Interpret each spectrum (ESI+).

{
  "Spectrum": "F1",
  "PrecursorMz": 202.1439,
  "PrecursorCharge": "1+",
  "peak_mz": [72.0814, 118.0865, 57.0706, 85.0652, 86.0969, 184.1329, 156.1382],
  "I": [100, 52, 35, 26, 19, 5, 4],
  "annotation": ["C4H10N+", "C5H12NO2+ (C5H8O lost)", "C4H9+", "C5H9O+", "C5H12N+", "C10H18NO2+ (H2O lost)", "C9H18NO+ (CH2O2 lost)"]
}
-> Likely formula C10H19NO3 ([M+H]+, ion C10H20NO3+). Retention time: 2.7 min.
Candidates for C10H19NO3 [M+H]+, with the chance of each: 3-methyl-2-(2-methylbutanoylamino)butanoic acid, CCC(C)C(=O)NC(C(=O)O)C(C)C (in silico): 0.07 | CC(C)CC(=O)NC(C(=O)O)C(C)C: 0.04 | none of these: 0.89

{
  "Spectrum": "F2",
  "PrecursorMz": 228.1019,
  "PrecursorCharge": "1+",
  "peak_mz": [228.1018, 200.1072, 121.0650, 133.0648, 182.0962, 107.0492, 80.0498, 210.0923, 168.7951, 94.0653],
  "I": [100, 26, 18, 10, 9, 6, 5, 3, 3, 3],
  "annotation": ["C14H14NO2+ (precursor)", "C13H14NO+ (CO lost)", "C8H9O+", "C9H9O+ (C5H5NO lost)", "C13H12N+ (CH2O2 lost)", "C7H7O+", "C5H6N+", "C14H12NO+ (H2O lost)", "", "C6H8N+"]
}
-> The ion is C14H14NO2+. Retention time: 2.8 min.

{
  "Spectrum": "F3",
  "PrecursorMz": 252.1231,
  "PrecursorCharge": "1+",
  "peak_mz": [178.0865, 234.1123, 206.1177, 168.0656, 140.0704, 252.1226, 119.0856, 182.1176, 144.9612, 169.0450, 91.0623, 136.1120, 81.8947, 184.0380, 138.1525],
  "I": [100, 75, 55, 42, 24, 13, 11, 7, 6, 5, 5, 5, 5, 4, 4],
  "annotation": ["C10H12NO2+ (C3H6O2 lost)", "C13H16NO3+ (H2O lost)", "C12H16NO2+ (CH2O2 lost)", "C8H10NO3+ (C5H8O lost)", "C7H10NO2+", "C13H18NO4+ (precursor)", "C9H11+", "C10H16NO2+ (C3H2O2 lost)", "", "", "", "C9H14N+", "", "", ""]
}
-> The ion is C13H18NO4+. Retention time: 2.8 min.

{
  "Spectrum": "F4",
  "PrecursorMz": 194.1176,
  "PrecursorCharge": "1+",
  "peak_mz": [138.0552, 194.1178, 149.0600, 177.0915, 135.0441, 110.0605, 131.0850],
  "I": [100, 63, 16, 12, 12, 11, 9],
  "annotation": ["C7H8NO2+ (C4H8 lost)", "C11H16NO2+ (precursor)", "C9H9O2+ (C2H7N lost)", "C11H13O2+ (NH3 lost)", "C8H7O2+ (C3H9N lost)", "C6H8NO+ (C5H8O lost)", "C10H11+ (CH5NO2 lost)"]
}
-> Likely formula C11H15NO2 ([M+H]+, ion C11H16NO2+). Retention time: 2.6 min.
Candidates for C11H15NO2 [M+H]+, with the chance of each: Butyl 4-aminobenzoate, CCCCOC(=O)c1ccc(N)cc1: 0.06 | Tert-butyl 3-aminobenzoate, CC(C)(C)OC(=O)c1cccc(N)c1: 0.04 | none of these: 0.90

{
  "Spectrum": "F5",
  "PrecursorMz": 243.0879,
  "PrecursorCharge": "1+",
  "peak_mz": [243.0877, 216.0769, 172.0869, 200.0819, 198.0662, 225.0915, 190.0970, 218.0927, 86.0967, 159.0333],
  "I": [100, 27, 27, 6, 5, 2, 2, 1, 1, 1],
  "annotation": ["C12H11N4O2+ (precursor)", "C11H10N3O2+ (HCN lost)", "C10H10N3+ (C2HNO2 lost)", "C11H10N3O+ (HNCO lost)", "C11H8N3O+ (CH3NO lost)", "", "", "", "", ""]
}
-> [M+H]+, C12H10N4O2, Cc1cc2nc3nc(O)nc(O)c3nc2cc1C, lumichrome [level 2]. Belongs to Pteridines and derivatives. Retention time: 2.7 min.

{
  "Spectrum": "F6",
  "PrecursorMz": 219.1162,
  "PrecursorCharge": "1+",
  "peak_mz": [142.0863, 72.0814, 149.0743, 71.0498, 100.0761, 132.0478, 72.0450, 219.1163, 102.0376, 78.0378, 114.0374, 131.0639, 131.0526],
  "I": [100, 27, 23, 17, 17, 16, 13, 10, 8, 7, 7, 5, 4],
  "annotation": ["C7H12NO2+ (C2H7NS lost)", "C4H10N+", "C5H13N2OS+ (C4H6O lost)", "C4H7O+", "C5H10NO+", "C5H10NOS+ (C4H9NO lost)", "C3H6NO+", "C9H19N2O2S+ (precursor)", "C4H8NS+", "C2H8NS+", "C5H8NS+", "C5H11N2S+ (C4H8O2 lost)", "C6H11OS+ (C3H8N2O lost)"]
}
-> The ion is C9H19N2O2S+. Class: Carboxylic acids and derivatives. Retention time: 2.8 min.

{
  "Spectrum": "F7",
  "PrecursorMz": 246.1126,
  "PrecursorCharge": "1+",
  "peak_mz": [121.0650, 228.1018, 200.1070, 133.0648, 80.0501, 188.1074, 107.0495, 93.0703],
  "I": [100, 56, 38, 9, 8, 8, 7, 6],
  "annotation": ["C8H9O+", "C14H14NO2+ (H2O lost)", "C13H14NO+ (CH2O2 lost)", "C9H9O+", "C5H6N+", "C12H14NO+ (C2H2O2 lost)", "C7H7O+", "C7H9+"]
}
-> The ion is C14H16NO3+. Retention time: 2.9 min.

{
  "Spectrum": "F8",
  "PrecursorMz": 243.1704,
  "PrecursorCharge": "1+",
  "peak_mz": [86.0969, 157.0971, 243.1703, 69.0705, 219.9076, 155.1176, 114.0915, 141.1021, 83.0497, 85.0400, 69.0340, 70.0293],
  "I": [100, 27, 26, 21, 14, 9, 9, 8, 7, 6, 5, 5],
  "annotation": ["C5H12N+", "C7H13N2O2+ (C5H10O lost)", "C12H23N2O3+ (precursor)", "C5H9+", "", "C8H15N2O+ (C4H8O2 lost)", "C6H12NO+", "C7H13N2O+", "C5H7O+", "C3H5N2O+", "C4H5O+", "C3H4NO+"]
}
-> Likely formula C12H22N2O3 ([M+H]+, ion C12H23N2O3+). Retention time: 2.9 min.

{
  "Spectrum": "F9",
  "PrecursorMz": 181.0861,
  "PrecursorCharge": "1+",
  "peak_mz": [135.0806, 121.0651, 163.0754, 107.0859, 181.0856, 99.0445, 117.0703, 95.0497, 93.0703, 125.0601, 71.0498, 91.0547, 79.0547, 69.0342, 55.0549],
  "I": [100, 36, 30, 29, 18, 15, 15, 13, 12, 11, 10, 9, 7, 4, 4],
  "annotation": ["C9H11O+ (CH2O2 lost)", "C8H9O+ (C2H4O2 lost)", "C10H11O2+ (H2O lost)", "C8H11+ (C2H2O3 lost)", "C10H13O3+ (precursor)", "", "C9H9+ (CH2O2 + H2O lost)", "C6H7O+ (C4H6O2 lost)", "C7H9+ (C3H4O3 lost)", "", "C4H7O+", "C7H7+ (C3H6O3 lost)", "C6H7+", "C4H5O+", "C4H7+"]
}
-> Level 3: related to the [M+H]+ ion of Terrein, CCCC1CC(=O)C(=O)C1=O, with +C2H2 (+26.0157 Da). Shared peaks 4, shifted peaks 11. Likely C10H12O3, observed as [M+H]+. The formula is firmer than the structure. Retention time: 2.9 min.

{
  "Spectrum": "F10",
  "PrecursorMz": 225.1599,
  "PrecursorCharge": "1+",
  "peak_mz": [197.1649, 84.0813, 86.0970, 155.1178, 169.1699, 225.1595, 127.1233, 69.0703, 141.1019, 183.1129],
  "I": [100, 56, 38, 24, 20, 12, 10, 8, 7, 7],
  "annotation": ["C11H21N2O+ (CO lost)", "C5H10N+", "C5H12N+", "C8H15N2O+ (C4H6O lost)", "C10H21N2+ (C2O2 lost)", "C12H21N2O2+ (precursor)", "C7H15N2+ (C5H6O2 lost)", "C5H9+", "C7H13N2O+ (C5H8O lost)", "C9H15N2O2+ (C3H6 lost)"]
}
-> The ion is C12H21N2O2+. Retention time: 2.7 min.

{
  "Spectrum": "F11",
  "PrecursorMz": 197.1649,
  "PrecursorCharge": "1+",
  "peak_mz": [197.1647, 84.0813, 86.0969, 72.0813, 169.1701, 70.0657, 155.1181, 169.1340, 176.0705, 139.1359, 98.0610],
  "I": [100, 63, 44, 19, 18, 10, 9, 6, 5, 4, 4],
  "annotation": ["C11H21N2O+ (precursor)", "C5H10N+", "C5H12N+", "C4H10N+", "C10H21N2+ (CO lost)", "C4H8N+", "C8H15N2O+ (C3H6 lost)", "C9H17N2O+ (C2H4 lost)", "", "", "C5H8NO+ (C6H13N lost)"]
}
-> The ion is C11H21N2O+. Retention time: 2.7 min.

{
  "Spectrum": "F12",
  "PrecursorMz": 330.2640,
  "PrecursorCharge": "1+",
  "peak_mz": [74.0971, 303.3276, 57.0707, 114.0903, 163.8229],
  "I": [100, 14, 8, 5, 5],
  "annotation": ["C4H12N+", "", "C4H9+", "", ""]
}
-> The ion is C18H36NO4+. Retention time: 2.9 min.

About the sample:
Listed for the study as a whole: Botrytis cinerea, Bacillus subtilis
Mass spectrometer: Q Exactive HF
Method: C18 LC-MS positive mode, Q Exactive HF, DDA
Study: Botrytis-Bacillus - Interaction
MassIVE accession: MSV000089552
